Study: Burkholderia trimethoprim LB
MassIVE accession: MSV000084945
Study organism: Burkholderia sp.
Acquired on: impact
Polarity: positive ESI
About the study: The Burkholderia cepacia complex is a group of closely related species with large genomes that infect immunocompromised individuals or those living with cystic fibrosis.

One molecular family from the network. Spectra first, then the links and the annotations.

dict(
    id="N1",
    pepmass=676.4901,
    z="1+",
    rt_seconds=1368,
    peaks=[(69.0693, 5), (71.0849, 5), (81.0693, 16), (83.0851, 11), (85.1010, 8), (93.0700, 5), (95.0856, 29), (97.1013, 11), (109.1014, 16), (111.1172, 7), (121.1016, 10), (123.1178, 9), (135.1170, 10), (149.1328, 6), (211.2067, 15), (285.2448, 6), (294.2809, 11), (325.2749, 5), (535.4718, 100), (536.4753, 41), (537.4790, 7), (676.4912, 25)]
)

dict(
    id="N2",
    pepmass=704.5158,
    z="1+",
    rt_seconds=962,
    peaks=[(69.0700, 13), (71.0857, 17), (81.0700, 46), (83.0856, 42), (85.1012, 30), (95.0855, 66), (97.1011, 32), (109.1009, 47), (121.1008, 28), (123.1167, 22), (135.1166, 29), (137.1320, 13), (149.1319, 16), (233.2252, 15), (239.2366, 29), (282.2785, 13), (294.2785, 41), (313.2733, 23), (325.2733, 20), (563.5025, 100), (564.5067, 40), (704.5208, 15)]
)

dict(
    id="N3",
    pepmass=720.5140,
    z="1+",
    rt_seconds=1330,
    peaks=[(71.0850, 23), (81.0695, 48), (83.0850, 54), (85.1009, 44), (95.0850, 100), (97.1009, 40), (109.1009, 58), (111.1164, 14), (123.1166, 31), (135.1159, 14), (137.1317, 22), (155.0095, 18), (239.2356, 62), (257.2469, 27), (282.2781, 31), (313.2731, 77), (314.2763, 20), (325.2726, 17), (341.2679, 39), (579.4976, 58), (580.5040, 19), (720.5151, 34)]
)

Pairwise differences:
N2 - N1: 28.0258 (+C2H4)
N3 - N2: 15.9982 (+O)

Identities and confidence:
N1: Fragments are those of a phosphatidylethanolamine. Mass fits PE 31:1, C36H70NO8P, as [M+H]+. Sum composition; the individual chains are not resolved.
N2: C38H75NO8P+; most likely C38H74NO8P as [M+H]+. No structure assigned.
N3: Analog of PE 34:1; mass difference +1.9793, +O -CH2. Ion C38H75NO9P+, neutral C38H74NO9P. The formula is firmer than the structure.
